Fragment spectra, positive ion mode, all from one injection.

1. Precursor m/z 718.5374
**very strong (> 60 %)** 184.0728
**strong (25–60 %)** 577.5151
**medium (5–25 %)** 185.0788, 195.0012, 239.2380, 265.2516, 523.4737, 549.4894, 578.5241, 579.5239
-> Ion formula C39H77NO8P+; adduct and structure open. Likely class: Glycerophospholipids. (p = 0.96). Retention time: 19.3 min.
Fragment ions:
m/z 578.5241 C33H73NO4P+
m/z 549.4894 C35H65O4+
m/z 523.4737 C33H63O4+
m/z 265.2516 C18H33O+
m/z 239.2380 C16H31O+
m/z 184.0728 C5H15NO4P+

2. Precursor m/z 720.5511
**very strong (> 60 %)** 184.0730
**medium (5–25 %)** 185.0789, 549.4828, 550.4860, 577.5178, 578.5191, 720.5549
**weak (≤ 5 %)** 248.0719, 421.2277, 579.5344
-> phosphatidylcholine; PC 31:0; C39H78NO8P; [M+H]+. Retention time: 18.5 min.
Fragment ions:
m/z 720.5549 precursor
m/z 550.4860 C34H64NO4+
m/z 549.4828 C35H65O4+
m/z 184.0730 C5H15NO4P+

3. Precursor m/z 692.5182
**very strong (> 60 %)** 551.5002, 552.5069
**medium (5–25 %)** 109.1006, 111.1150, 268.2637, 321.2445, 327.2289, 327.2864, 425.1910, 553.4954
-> Lipid: PE 32:0 (C37H74NO8P, [M+H]+). Retention time: 18.5 min.
Fragment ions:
m/z 551.5002 C35H67O4+
m/z 327.2864 C20H39O3+
m/z 321.2445 C20H33O3+
m/z 268.2637 C17H34NO+
m/z 111.1150 C8H15+
m/z 109.1006 C8H13+

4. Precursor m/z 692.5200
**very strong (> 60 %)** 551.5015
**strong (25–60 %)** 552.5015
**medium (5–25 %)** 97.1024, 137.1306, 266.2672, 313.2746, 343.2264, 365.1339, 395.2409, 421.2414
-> [M+H]+ of PE 32:0, C37H74NO8P (rule-based lipid annotation). Retention time: 18.5 min.
Fragment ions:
m/z 552.5015 C34H66NO4+
m/z 551.5015 C35H67O4+
m/z 313.2746 C19H37O3+
m/z 97.1024 C7H13+

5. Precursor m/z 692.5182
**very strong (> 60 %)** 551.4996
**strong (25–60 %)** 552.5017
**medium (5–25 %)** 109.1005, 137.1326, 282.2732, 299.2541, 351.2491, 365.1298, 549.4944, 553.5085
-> phosphatidylethanolamine; PE 32:0; C37H74NO8P; [M+H]+. Retention time: 18.9 min.
Fragment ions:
m/z 137.1326 C10H17+
m/z 109.1005 C8H13+

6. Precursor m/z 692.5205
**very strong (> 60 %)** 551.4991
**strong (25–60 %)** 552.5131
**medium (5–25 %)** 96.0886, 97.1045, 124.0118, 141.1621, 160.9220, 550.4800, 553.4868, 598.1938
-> Fragments are those of a phosphatidylethanolamine. Mass fits PE 32:0, C37H74NO8P, as [M+H]+. Retention time: 19.4 min.
Fragment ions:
m/z 553.4868 C34H65O5+
m/z 141.1621 C10H21+

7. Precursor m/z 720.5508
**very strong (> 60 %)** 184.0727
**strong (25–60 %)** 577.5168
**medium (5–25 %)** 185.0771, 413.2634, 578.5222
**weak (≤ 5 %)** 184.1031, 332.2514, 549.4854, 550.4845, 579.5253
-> [M+H]+ of PC 31:0, C39H78NO8P (rule-based lipid annotation). Retention time: 19.0 min.
Fragment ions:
m/z 550.4845 C34H64NO4+
m/z 549.4854 C35H65O4+
m/z 413.2634 C19H42O7P+
m/z 184.0727 C5H15NO4P+

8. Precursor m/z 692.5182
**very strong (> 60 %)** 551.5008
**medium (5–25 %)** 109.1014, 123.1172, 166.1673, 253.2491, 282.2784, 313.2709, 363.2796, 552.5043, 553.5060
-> PE 32:0, C37H74NO8P, [M+H]+; phosphatidylethanolamine by its class-specific fragments. Retention time: 18.9 min.
Fragment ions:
m/z 551.5008 C35H67O4+
m/z 313.2709 C19H37O3+
m/z 282.2784 C18H36NO+
m/z 123.1172 C9H15+
m/z 109.1014 C8H13+

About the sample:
MS platform: maXis
Sample: run type: blank
Dataset: Cave Bacteria Metabolic Profiling
